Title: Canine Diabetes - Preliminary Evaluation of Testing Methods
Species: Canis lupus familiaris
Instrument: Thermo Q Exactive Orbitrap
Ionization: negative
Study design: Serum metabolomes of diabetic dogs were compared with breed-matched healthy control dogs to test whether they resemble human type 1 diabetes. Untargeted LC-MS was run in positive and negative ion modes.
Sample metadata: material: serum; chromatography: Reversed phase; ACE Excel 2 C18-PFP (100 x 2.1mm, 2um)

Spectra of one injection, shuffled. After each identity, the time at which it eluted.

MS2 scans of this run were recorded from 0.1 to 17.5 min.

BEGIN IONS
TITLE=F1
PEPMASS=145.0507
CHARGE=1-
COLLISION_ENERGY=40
83.050 100 C5H7O- (CH2O3 lost)
101.061 94 C5H9O2- (CO2 lost)
145.051 37 C6H9O4- precursor
81.034 19 C5H5O- (CH2O2 + H2O lost)
127.040 3
84.053 2
END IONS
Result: The ion is C6H9O4-. Class: Fatty Acyls. (p = 1.00). Retention time: 7.1 min.

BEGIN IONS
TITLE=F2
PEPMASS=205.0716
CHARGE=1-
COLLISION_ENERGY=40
88.988 100 C2HO4-
69.034 88 C4H5O-
113.024 75 C5H5O3- (C3H8O3 lost)
87.045 73 C4H7O2-
125.025 38 C6H5O3- (C2H8O3 lost)
131.035 34 C5H7O4- (C3H6O2 lost)
125.873 24
69.047 19
140.874 18
END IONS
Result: The ion is C8H13O6-. (p = 0.96). Retention time: 6.6 min.

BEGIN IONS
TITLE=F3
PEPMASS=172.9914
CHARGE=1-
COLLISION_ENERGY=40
93.034 100 C6H5O- (*Oc1ccccc1)
172.992 30 C6H5O4S- precursor
79.957 12
END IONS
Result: Best structure, with high confidence: Phenylsulfate, O=S(=O)(O)Oc1ccccc1 (C6H6O4S, [M-H]-). Class: Organic sulfuric acids and derivatives. (p = 0.94). Retention time: 7.3 min.
Chance of each structure for C6H6O4S [M-H]-: Phenylsulfate, O=S(=O)(O)Oc1ccccc1 0.94; none of these 0.06

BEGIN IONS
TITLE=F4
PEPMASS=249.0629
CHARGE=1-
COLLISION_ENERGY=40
135.031 100 C5H3N4O-
112.986 16
249.064 11 C10H9N4O4- precursor
92.025 10 C4H2N3-
126.031 10 C4H4N3O2-
136.932 5
108.020 5 C4H2N3O-
78.959 3
149.047 3
192.930 2
223.920 2
198.854 2
END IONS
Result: C10H9N4O4-; most likely C10H10N4O4 as [M-H]-. No structure assigned. (p = 0.96). Retention time: 6.9 min.

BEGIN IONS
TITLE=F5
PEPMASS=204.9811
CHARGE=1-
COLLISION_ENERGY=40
125.025 100 C6H5O3- (SO3 lost)
204.981 5 C6H5O6S- precursor
81.034 3
END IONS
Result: C6H5O6S-; most likely C6H6O6S as [M-H]-. No structure assigned. Class: Organic sulfuric acids and derivatives. (p = 0.96). Retention time: 7.1 min.
Chance of each structure for C6H6O6S [M-H]-: Pyrogallol-2-O-sulfate, O=S(=O)(O)Oc1c(O)cccc1O 0.06; 4-hydroxycatechol sulfate, O=S(=O)(O)Oc1cc(O)ccc1O 0.06; Pyrogallol-1-O-sulphate, O=S(=O)(O)Oc1cccc(O)c1O 0.04; (3,4-dihydroxyphenyl) hydrogen sulfate, O=S(=O)(O)Oc1ccc(O)c(O)c1 (in silico) 0.04; none of these 0.80

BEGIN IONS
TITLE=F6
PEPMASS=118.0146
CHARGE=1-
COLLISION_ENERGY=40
74.024 100 C2H4NO2- (CO2 lost)
72.993 79 C2HO3- (CH3NO lost)
75.008 41 C2H3O3- (HNCO lost)
72.009 34 C2H2NO2- (CH2O2 lost)
60.992 14 CHO3- (C2H3NO lost)
92.087 10
END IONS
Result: The ion is C3H4NO4-. (p = 1.00). Retention time: 6.5 min.

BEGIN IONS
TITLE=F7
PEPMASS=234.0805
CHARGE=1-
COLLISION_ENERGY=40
84.045 100 C4H6NO-
57.034 14 C3H5O-
63.962 13
116.018 7 C4H6NOS-
79.957 5
123.046 5 C7H7O2-
87.027 4 C4H7S-
105.038 4 C4H9OS-
234.080 4 C9H16NO4S- precursor
153.056 3
154.059 2
74.006 2
END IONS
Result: C9H16NO4S-; most likely C9H17NO4S as [M-H]-. No structure assigned. Class: Carboxylic acids and derivatives. (p = 0.99). Retention time: 7.2 min.

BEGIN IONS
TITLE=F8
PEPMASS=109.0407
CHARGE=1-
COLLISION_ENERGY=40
67.030 100 C3H3N2- (C2H2O lost)
82.029 40 C4H4NO- (HCN lost)
109.041 38 C5H5N2O- precursor
65.014 35 C3HN2- (C2H4O lost)
79.029 14 C4H3N2- (CH2O lost)
82.942 10
55.987 10
END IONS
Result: C5H5N2O-; most likely C5H6N2O as [M-H]-. No structure assigned. (p = 0.95). Retention time: 7.0 min.
Chance of each structure for C5H6N2O [M-H]-: N-[(Z)-2-cyanoethenyl]acetamide, CC(=O)NC=CC#N 0.43; N-(1-cyanoethenyl)acetamide, C=C(C#N)NC(C)=O 0.08; none of these 0.49

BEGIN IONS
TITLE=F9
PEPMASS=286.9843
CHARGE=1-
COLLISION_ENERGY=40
218.997 100 C7H7O6S- (CHNaO2 lost)
124.017 99 C6H4O3-•
79.957 88
139.040 58 C7H7O3-
172.941 25
80.965 20 HO3S-
203.974 12 C6H4O6S-•
88.988 9 C2HO4-
131.071 9
118.966 7
74.024 7
END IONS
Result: C8H8NaO8S-; most likely C7H8O6S as [M-H+HCOONa]-. No structure assigned. Class: Organic sulfuric acids and derivatives. This ion alone may not settle the call. (p = 0.92). Retention time: 6.8 min.

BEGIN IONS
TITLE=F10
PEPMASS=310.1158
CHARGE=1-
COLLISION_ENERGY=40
178.074 100 C7H8N5O-
133.016 53
146.961 30
310.117 26 C12H16N5O5- precursor
174.956 15
118.967 6
156.868 3
163.052 3
73.925 2
65.927 2
55.950 2
END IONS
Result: C12H16N5O5-; most likely C12H17N5O5 as [M-H]-. No structure assigned. Class: Purine nucleosides. (p = 0.99). Retention time: 7.0 min.
Chance of each structure for C12H17N5O5 [M-H]-: CCNc1nc2c(ncn2C2OC(CO)C(O)C2O)c(=O)[nH]1 0.10; N2,N2-Dimethylguanosine, CN(C)c1nc2c(ncn2C2OC(CO)C(O)C2O)c(=O)[nH]1 0.05; none of these 0.85

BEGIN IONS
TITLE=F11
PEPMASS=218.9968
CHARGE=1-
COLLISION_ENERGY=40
124.017 100 C6H4O3-•
79.957 56
218.997 31 C7H7O6S- precursor
139.040 31 C7H7O3- (SO3 lost)
80.965 12 HO3S-
203.973 11 C6H4O6S-•
118.966 2
123.009 2
END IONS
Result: C7H7O6S-; most likely C7H8O6S as [M-H]-. No structure assigned. Class: Organic sulfuric acids and derivatives. (p = 0.98). Retention time: 6.8 min.
Chance of each structure for C7H8O6S [M-H]-: COc1cc(OS(=O)(=O)O)ccc1O (in silico) 0.13; (4-hydroxy-2-methoxyphenyl) hydrogen sulfate, COc1cc(O)ccc1OS(=O)(=O)O 0.09; 2-methylpyrogallol sulfate, COc1c(O)cccc1OS(=O)(=O)O 0.06; none of these 0.72

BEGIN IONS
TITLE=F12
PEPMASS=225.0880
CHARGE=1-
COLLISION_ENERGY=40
82.029 100 C4H4NO-
181.099 50 C9H13N2O2- (CO2 lost)
225.088 33 C10H13N2O4- precursor
88.988 20 C2HO4-
153.068 5
84.990 4
112.041 4 C5H6NO2-
114.056 2
110.060 2
66.024 2
91.887 2
100.004 2
80.007 2
157.888 2
END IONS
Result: C10H13N2O4-; most likely C10H14N2O4 as [M-H]-. No structure assigned. Class: Carboxylic acids and derivatives. (p = 0.93). Retention time: 6.7 min.
Chance of each structure for C10H14N2O4 [M-H]-: PyroGlu-Pro, O=C1CCC(C(=O)N2CCCC2C(=O)O)N1 0.46; O=C(O)C1CCC(=O)N1C(=O)C1CCCN1 0.09; CC1NC(C(=O)N2CCCC2C(=O)O)=CO1 0.05; Cc1ocnc1C(=O)NC(C(=O)O)C(C)C 0.04; Cc1coc(C(=O)NC(C(=O)O)C(C)C)n1 0.04; none of these 0.32

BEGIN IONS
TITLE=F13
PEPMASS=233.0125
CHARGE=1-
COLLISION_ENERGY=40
153.056 100 C8H9O3- (SO3 lost)
123.045 78 C7H7O2-
135.046 59 C8H7O2- (H2O4S lost)
233.013 35 C8H9O6S- precursor
136.932 21
79.957 17
153.020 15 C7H5O4- (CH4O2S lost)
96.969 11
103.920 9
84.045 7
109.030 6 C6H5O2-
164.927 6
160.918 5
104.928 4
87.925 4
106.944 3
209.243 3
78.958 3
END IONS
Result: C8H9O6S-; most likely C8H10O6S as [M-H]-. No structure assigned. Class: Organic sulfuric acids and derivatives. (p = 0.99). Retention time: 7.2 min.

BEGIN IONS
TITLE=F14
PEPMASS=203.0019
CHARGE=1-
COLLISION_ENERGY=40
123.046 100 C7H7O2- (SO3 lost)
80.965 33 HO3S-
203.003 31 C7H7O5S- precursor
79.957 30
122.037 18 C7H6O2-•
108.022 10 C6H4O2-•
104.978 8
88.988 3
137.024 3
156.955 3
END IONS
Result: C7H7O5S-; most likely C7H8O5S as [M-H]-. No structure assigned. Class: Organic sulfuric acids and derivatives. (p = 0.97). Retention time: 7.2 min.

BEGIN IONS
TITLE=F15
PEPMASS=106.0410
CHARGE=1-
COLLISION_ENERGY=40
106.041 100 C5H4N3- precursor
65.014 16 C3HN2- (C2H3N lost)
65.998 13
64.019 8 C4H2N- (CH2N2 lost)
END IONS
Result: C5H4N3-; most likely C5H5N3 as [M-H]-. No structure assigned. (p = 0.95). Retention time: 6.9 min.

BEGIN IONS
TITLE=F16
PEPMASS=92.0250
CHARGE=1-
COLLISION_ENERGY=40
65.014 100 C3HN2- (HCN lost)
92.025 16 C4H2N3- precursor
END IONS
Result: C4H2N3-; most likely C4H3N3 as [M-H]-. No structure assigned. Class: Organonitrogen compounds. (p = 0.99). Retention time: 6.7 min.
Chance of each structure for C4H3N3 [M-H]-: 2-(aminomethylidene)propanedinitrile, N#CC(C#N)=CN 0.29; 2-aminobut-2-enedinitrile, N#CC=C(N)C#N 0.05; 1H-pyrazole-4-carbonitrile, N#Cc1cn[nH]c1 0.04; none of these 0.62

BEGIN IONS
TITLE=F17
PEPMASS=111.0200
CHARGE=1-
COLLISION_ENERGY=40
68.014 100 C3H2NO- (HNCO lost)
67.018 59
67.030 59 C3H3N2- (CO2 lost)
61.988 50
58.907 49
END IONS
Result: The ion is C4H3N2O2-. (p = 1.00). Retention time: 6.7 min.

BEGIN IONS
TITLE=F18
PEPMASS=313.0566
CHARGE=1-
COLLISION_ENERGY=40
93.034 100 C6H5O-
137.024 97 C7H5O3-
59.013 96 C2H3O2-
113.025 78 C5H5O3-
85.029 76 C4H5O2-
71.013 54 C3H3O2-
110.970 52
72.993 42 C2HO3-
88.988 34 C2HO4-
193.035 31 C6H9O7-
95.014 20 C5H3O2-
99.009 20 C4H3O3-
75.008 19 C2H3O3-
73.029 12 C3H5O2-
87.009 11 C3H3O3-
103.003 11 C3H3O4-
57.034 10 C3H5O-
89.024 8 C3H5O3-
END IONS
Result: C13H13O9-; most likely C13H14O9 as [M-H]-. No structure assigned. Class: Organooxygen compounds. (p = 0.99). Retention time: 7.3 min.
Chance of each structure for C13H14O9 [M-H]-: O=C(OC1OC(C(=O)O)C(O)C(O)C1O)c1ccc(O)cc1 0.10; 1-Salicylate glucuronide, O=C(O)c1ccccc1OC1OC(C(=O)O)C(O)C(O)C1O 0.05; Salicylacyl glucuronide, O=C(OC1OC(C(=O)O)C(O)C(O)C1O)c1ccccc1O 0.03; none of these 0.82

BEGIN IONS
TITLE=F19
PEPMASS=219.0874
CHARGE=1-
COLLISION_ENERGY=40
137.061 100 C8H9O2- (CH6O4 lost)
83.050 51 C5H7O-
138.064 33
118.966 33
145.051 19 C6H9O4- (C3H6O2 lost)
101.061 16 C5H9O2-
172.941 15
146.961 15
139.066 12
81.953 11
81.034 10 C5H5O-
79.957 9
106.042 6
119.051 5 C8H7O-
90.971 3
59.013 3
124.017 3
82.960 2
END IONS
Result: The ion is C9H15O6-. (p = 0.98). Retention time: 7.2 min.

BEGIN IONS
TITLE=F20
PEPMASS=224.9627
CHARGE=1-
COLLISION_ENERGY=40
88.988 100 C2HO4-
84.991 18
89.024 18 C3H5O3-
156.976 12
59.013 12 C2H3O2-
152.103 12
END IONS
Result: The ion is C6H6ClO5S-. This ion alone may not settle the call. (p = 0.92). Retention time: 6.9 min.

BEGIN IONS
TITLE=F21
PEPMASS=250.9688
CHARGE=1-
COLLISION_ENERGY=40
155.989 100 C6H4O3S-•
171.012 15 C7H7O3S- (SO3 lost)
235.946 13 C6H4O6S2-•
250.969 7 C7H7O6S2- precursor
123.009 4
70.932 3
END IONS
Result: C7H7O6S2-; most likely C7H8O6S2 as [M-H]-. No structure assigned. Class: Organic sulfuric acids and derivatives. (p = 0.99). Retention time: 6.8 min.

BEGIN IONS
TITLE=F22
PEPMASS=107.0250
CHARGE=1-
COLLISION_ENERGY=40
65.014 100 C3HN2- (C2H2O lost)
65.998 44 C3NO- (C2H3N lost)
107.025 12 C5H3N2O- precursor
64.019 12 C4H2N- (HNCO lost)
64.006 11 C3N2-•
END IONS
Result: C5H3N2O-; most likely C5H4N2O as [M-H]-. No structure assigned. (p = 0.96). Retention time: 7.1 min.
Chance of each structure for C5H4N2O [M-H]-: 2-(1-hydroxyethylidene)propanedinitrile, CC(O)=C(C#N)C#N 0.06; 5-methyl-1,2-oxazole-4-carbonitrile, Cc1oncc1C#N 0.04; none of these 0.90

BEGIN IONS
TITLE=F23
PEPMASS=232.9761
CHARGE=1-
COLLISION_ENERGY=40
153.020 100 C7H5O4- (SO3 lost)
109.029 54 C6H5O2-
123.046 45
153.056 42
65.039 30 C5H5-
232.976 23 C7H5O7S- precursor
67.018 20 C4H3O-
136.932 17
79.957 10
164.928 10
103.920 10
160.918 5
96.969 4
96.960 4
159.970 3
106.944 2
78.959 2
END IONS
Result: C7H5O7S-; most likely C7H6O7S as [M-H]-. No structure assigned. Class: Organic sulfuric acids and derivatives. (p = 0.99). Retention time: 7.1 min.
Chance of each structure for C7H6O7S [M-H]-: 3,5-Dihydroxybenzoic acid sulfate, O=C(O)c1cc(O)cc(OS(=O)(=O)O)c1 0.21; none of these 0.79

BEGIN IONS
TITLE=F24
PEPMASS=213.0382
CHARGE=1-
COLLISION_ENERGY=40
167.033 100 C6H8NaO4- (CH2O2 lost)
70.958 52
50.927 49
88.988 49 C2HO4-
END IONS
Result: The ion is C7H10NaO6-. Class: Fatty Acyls. This ion alone may not settle the call. (p = 0.95). Retention time: 7.1 min.

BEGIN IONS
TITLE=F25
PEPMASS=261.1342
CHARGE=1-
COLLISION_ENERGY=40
129.056 100 C6H9O3-
261.135 22 C12H21O6- precursor
199.134 12 C11H19O3- (CH2O3 lost)
115.076 4 C6H11O2-
85.065 4 C5H9O-
131.071 3
END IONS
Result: C12H21O6-; most likely C12H22O6 as [M-H]-. No structure assigned. Class: Fatty Acyls. (p = 0.99). Retention time: 6.9 min.
Chance of each structure for C12H22O6 [M-H]-: 2,3-dihydroxy-2,3-bis(2-methylpropyl)butanedioic acid, CC(C)CC(O)(C(=O)O)C(O)(CC(C)C)C(=O)O 0.11; 2,3-dibutyl-2,3-dihydroxybutanedioic acid, CCCCC(O)(C(=O)O)C(O)(CCCC)C(=O)O 0.11; 2,3-di(butan-2-yl)-2,3-dihydroxybutanedioic acid, CCC(C)C(O)(C(=O)O)C(O)(C(=O)O)C(C)CC 0.04; none of these 0.74

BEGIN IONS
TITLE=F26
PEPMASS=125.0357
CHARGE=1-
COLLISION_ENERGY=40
98.025 100 C4H4NO2- (HCN lost)
65.998 77 C3NO- (C2H5NO lost)
80.993 28
67.030 25 C3H3N2- (C2H2O2 lost)
109.005 20 C4HN2O2- (CH4 lost)
END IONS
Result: C5H5N2O2-; most likely C5H6N2O2 as [M-H]-. No structure assigned. (p = 0.97). Retention time: 6.6 min.
Chance of each structure for C5H6N2O2 [M-H]-: methyl 1H-pyrazole-4-carboxylate, COC(=O)c1cn[nH]c1 0.07; methyl (E)-3-amino-2-cyanoprop-2-enoate, COC(=O)C(C#N)=CN 0.05; none of these 0.88

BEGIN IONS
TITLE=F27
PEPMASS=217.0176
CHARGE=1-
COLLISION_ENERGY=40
137.061 100 C8H9O2- (SO3 lost)
217.018 27 C8H9O5S- precursor
79.957 12
119.051 5 C8H7O- (H2O4S lost)
106.042 4
80.965 3
END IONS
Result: C8H9O5S-; most likely C8H10O5S as [M-H]-. No structure assigned. Class: Organic sulfuric acids and derivatives. (p = 0.95). Retention time: 7.2 min.
Chance of each structure for C8H10O5S [M-H]-: Tyrosol 4-sulfate, O=S(=O)(O)Oc1ccc(CCO)cc1 0.44; none of these 0.56
